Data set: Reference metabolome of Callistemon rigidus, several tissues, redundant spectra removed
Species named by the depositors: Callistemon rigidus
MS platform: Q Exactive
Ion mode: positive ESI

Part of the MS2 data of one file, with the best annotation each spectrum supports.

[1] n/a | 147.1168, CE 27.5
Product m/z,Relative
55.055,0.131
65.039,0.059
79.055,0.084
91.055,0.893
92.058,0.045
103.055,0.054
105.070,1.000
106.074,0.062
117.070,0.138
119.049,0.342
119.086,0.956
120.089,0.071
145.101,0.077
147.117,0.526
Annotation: Main product ions: 119.086 C9H11+, 117.070 C9H9+, 105.070 C8H9+, 91.055 C7H7+. Ion formula C11H15+; adduct and structure open. Confidence 1.00.

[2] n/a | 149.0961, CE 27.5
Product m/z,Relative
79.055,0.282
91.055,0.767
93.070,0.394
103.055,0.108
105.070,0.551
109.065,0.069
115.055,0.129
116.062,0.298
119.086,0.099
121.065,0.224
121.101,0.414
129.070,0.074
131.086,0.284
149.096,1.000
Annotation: Main product ions: 131.086 C10H11+, 121.101 C9H13+, 105.070 C8H9+, 93.070 C7H9+, 91.055 C7H7+, 79.055 C6H7+. Ion formula C10H13O+; adduct and structure open. Confidence 1.00.

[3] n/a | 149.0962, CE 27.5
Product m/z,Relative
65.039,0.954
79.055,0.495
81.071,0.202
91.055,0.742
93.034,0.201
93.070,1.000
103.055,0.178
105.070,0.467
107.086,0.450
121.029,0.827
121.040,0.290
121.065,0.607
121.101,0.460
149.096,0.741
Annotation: Fragment formulas: 121.065 C8H9O+, 105.070 C8H9+, 93.070 C7H9+, 91.055 C7H7+, 79.055 C6H7+, 65.039 C5H5+. Ion formula C10H13O+; adduct and structure open. Confidence 1.00.

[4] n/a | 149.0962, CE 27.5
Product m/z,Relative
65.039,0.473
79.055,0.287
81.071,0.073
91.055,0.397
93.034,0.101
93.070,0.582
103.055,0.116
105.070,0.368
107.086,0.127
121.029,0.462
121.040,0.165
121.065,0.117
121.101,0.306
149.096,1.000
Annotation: Fragment formulas: 121.101 C9H13+, 105.070 C8H9+, 93.070 C7H9+, 91.055 C7H7+, 79.055 C6H7+, 65.039 C5H5+. Ion formula C10H13O+; adduct and structure open. Confidence 1.00.

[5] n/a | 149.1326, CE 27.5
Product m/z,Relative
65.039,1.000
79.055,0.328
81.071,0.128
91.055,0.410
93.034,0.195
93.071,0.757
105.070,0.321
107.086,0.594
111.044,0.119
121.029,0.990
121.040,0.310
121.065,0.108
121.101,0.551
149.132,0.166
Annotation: Fragments: 93.071 C7H9+, 65.039 C5H5+. Ion formula C11H17+; adduct and structure open. Confidence 1.00.

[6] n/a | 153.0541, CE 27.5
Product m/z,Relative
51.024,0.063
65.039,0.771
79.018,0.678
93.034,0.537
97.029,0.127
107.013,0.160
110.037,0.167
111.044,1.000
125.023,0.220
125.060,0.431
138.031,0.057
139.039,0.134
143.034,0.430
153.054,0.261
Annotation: Peaks explained: 125.060 C7H9O2+, 125.023 C6H5O3+, 111.044 C6H7O2+, 93.034 C6H5O+, 79.018 C5H3O+, 65.039 C5H5+. Ion formula C8H9O3+; adduct and structure open. Confidence 0.98.
Ranked candidates: COc1cc(O)cc(OC)c1O as [M+H-H2O]+: 6%; Vanillin, COc1cc(C=O)ccc1O as [M+H]+: 4%; not listed: 90%

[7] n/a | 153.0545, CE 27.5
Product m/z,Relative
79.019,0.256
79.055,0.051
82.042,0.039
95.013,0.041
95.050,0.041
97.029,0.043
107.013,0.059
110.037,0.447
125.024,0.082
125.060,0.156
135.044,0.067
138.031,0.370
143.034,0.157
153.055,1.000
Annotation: Main product ions: 125.060 C7H9O2+, 125.024 C6H5O3+, 79.019 C5H3O+. Likely formula C8H8O3 ([M+H]+, ion C8H9O3+). Confidence 0.76.
Ranked candidates for C8H8O3 [M+H]+: 3-Methoxytropolone, COc1ccccc(O)c1=O: 17%; not listed: 83%

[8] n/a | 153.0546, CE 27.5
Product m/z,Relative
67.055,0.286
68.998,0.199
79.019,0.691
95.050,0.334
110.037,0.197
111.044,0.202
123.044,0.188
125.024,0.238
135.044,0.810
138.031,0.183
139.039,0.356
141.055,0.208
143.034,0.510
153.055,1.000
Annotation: Fragment formulas: 139.039 C7H7O3+, 135.044 C8H7O2+, 79.019 C5H3O+. Ion formula C8H9O3+; adduct and structure open. Confidence 0.99.

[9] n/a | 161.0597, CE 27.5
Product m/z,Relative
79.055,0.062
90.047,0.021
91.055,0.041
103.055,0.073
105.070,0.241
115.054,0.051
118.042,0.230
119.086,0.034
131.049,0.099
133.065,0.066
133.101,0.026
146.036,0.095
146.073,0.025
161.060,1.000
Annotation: Ion formula C10H9O2+; adduct and structure open. Confidence 1.00.

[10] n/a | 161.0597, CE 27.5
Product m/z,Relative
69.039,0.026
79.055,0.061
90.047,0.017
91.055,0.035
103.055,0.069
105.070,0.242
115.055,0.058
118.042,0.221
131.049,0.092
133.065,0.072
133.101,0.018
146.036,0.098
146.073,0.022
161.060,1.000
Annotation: Fragment formulas: 133.065 C9H9O+, 131.049 C9H7O+, 105.070 C8H9+, 103.055 C8H7+. Ion formula C10H9O2+; adduct and structure open. Confidence 1.00.

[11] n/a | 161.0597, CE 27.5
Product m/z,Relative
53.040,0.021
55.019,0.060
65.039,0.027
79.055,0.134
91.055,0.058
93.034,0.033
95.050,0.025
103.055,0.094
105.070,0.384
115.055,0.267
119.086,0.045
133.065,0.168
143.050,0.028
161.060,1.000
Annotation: Main product ions: 133.065 C9H9O+, 115.055 C9H7+, 105.070 C8H9+, 79.055 C6H7+. Ion formula C10H9O2+; adduct and structure open. Confidence 1.00.

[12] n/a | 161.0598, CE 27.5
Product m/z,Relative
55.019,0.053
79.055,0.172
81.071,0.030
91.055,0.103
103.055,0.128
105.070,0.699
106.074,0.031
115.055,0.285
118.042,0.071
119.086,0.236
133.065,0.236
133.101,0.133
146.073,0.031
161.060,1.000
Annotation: Ion formula C10H9O2+; adduct and structure open. Confidence 1.00.

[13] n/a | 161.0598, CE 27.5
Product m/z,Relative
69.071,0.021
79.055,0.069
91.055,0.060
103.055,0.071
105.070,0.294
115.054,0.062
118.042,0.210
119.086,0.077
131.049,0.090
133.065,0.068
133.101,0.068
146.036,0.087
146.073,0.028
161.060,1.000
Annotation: Peaks explained: 131.049 C9H7O+, 105.070 C8H9+, 103.055 C8H7+. Ion formula C10H9O2+; adduct and structure open. Confidence 1.00.

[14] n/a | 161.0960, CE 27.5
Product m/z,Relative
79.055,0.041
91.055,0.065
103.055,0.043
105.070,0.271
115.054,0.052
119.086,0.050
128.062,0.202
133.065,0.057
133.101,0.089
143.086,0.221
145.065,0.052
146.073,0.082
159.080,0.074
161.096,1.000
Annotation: Peaks explained: 143.086 C11H11+, 133.101 C10H13+, 105.070 C8H9+. Ion formula C11H13O+; adduct and structure open. Confidence 1.00.

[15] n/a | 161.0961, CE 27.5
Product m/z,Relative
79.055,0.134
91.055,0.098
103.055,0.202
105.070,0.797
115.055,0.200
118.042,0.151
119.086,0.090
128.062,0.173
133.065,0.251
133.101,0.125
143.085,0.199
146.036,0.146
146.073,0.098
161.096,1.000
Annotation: Assigned ions: 133.065 C9H9O+, 105.070 C8H9+. Ion formula C11H13O+; adduct and structure open. Confidence 1.00.

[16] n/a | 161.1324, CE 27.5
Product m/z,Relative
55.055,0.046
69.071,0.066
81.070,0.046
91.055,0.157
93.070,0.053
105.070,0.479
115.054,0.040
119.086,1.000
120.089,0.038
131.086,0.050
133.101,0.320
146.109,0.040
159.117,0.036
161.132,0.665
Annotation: Main product ions: 133.101 C10H13+, 119.086 C9H11+, 105.070 C8H9+. Ion formula C12H17+; adduct and structure open. Confidence 0.99.

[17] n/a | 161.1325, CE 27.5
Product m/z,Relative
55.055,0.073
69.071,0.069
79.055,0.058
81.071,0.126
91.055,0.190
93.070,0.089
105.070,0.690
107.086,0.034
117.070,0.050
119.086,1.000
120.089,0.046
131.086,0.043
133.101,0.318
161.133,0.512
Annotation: Peaks explained: 133.101 C10H13+, 119.086 C9H11+, 105.070 C8H9+, 91.055 C7H7+. Ion formula C12H17+; adduct and structure open. Confidence 0.99.

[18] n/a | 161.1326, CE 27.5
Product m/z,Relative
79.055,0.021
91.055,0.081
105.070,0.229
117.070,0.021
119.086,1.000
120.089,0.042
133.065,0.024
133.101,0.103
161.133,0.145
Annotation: Peaks explained: 133.101 C10H13+, 119.086 C9H11+, 105.070 C8H9+. Ion formula C12H17+; adduct and structure open. Confidence 1.00.

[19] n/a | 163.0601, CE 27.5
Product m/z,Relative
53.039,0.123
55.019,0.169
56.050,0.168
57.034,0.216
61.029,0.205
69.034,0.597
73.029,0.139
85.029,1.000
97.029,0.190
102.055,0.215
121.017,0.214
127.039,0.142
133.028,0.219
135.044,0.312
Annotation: Main product ions: 85.029 C4H5O2+, 69.034 C4H5O+. Ion formula C6H11O5+; adduct and structure open. Confidence 1.00.

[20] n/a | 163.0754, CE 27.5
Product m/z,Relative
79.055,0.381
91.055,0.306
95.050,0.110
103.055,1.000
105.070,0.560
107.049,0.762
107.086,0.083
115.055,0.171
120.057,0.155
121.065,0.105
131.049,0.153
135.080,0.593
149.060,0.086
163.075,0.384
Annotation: Assigned ions: 107.049 C7H7O+, 103.055 C8H7+. Ion formula C10H11O2+; adduct and structure open. Confidence 1.00.

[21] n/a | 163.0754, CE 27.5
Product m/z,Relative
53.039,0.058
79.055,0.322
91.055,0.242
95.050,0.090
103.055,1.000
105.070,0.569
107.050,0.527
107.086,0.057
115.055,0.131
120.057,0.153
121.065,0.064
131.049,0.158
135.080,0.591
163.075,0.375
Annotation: Ion formula C10H11O2+; adduct and structure open. Confidence 1.00.

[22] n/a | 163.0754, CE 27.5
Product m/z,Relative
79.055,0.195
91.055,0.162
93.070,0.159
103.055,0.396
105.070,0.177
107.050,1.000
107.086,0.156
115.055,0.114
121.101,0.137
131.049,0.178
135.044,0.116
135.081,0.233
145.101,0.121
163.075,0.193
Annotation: Fragment formulas: 135.081 C9H11O+, 107.050 C7H7O+, 103.055 C8H7+. Ion formula C10H11O2+; adduct and structure open. Confidence 1.00.

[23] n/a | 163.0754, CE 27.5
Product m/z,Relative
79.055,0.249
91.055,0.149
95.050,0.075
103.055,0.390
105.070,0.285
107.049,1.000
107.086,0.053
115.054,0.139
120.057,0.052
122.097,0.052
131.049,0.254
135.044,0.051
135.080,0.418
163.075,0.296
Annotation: Fragment formulas: 135.080 C9H11O+, 107.049 C7H7O+, 105.070 C8H9+, 103.055 C8H7+. Ion formula C10H11O2+; adduct and structure open. Confidence 1.00.

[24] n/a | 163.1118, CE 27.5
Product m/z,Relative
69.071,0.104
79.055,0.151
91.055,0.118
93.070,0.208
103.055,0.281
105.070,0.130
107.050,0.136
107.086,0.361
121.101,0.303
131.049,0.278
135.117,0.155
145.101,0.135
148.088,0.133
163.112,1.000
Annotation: Assigned ions: 135.117 C10H15+, 121.101 C9H13+, 107.086 C8H11+, 103.055 C8H7+, 93.070 C7H9+, 79.055 C6H7+. Ion formula C11H15O+; adduct and structure open. Confidence 1.00.
Ranked candidates for C11H16O2 [M+H-H2O]+: Dihydroactinidiolide, CC1(C)CCCC2(C)OC(=O)C=C12: 4%; 3-hydroxy-3,7-dimethyl-2,3a,4,7a-tetrahydro-1H-inden-5-one, CC1=CC(=O)CC2C1CCC2(C)O: 4%; CCC(O)C=CC=CC=CC(C)=O (in silico): 3%; not listed: 89%

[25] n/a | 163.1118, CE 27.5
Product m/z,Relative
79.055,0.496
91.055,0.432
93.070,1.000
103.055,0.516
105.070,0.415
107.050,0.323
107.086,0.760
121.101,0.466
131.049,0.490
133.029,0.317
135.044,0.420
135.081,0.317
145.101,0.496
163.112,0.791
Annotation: Fragment formulas: 107.086 C8H11+, 93.070 C7H9+. Ion formula C11H15O+; adduct and structure open. Confidence 1.00.

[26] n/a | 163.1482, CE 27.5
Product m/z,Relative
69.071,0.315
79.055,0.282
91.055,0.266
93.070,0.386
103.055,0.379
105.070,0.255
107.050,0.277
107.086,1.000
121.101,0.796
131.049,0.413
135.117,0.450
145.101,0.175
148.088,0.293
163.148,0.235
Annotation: Peaks explained: 135.117 C10H15+, 121.101 C9H13+, 107.086 C8H11+, 93.070 C7H9+, 79.055 C6H7+, 69.071 C5H9+. Ion formula C12H19+; adduct and structure open. Confidence 1.00.

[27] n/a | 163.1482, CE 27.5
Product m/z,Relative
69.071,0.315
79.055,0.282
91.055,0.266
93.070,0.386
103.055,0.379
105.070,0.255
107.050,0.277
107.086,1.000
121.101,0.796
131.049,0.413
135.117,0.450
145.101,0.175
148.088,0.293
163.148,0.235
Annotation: Peaks explained: 121.101 C9H13+, 107.086 C8H11+. Ion formula C12H19+; adduct and structure open. Confidence 1.00.

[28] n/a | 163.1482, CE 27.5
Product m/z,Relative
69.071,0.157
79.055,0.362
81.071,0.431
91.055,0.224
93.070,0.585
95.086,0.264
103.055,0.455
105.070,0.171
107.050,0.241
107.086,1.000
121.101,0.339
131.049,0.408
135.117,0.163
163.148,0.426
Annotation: Main product ions: 121.101 C9H13+, 107.086 C8H11+, 95.086 C7H11+, 93.070 C7H9+, 81.071 C6H9+, 79.055 C6H7+. Ion formula C12H19+; adduct and structure open. Confidence 1.00.

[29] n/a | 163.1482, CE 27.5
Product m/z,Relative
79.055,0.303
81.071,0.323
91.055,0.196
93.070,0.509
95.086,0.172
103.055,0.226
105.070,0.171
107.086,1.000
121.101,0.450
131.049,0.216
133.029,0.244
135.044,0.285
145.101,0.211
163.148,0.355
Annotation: Peaks explained: 121.101 C9H13+, 107.086 C8H11+, 93.070 C7H9+, 81.071 C6H9+. Ion formula C12H19+; adduct and structure open. Confidence 1.00.

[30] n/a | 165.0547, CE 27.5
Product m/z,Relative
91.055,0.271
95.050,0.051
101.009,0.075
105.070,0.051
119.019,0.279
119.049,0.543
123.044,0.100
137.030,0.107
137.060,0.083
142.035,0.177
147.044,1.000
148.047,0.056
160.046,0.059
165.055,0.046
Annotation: Main product ions: 147.044 C9H7O2+, 119.049 C8H7O+. Ion formula C9H9O3+; adduct and structure open. Class: Cinnamic acids and derivatives. Confidence 1.00.
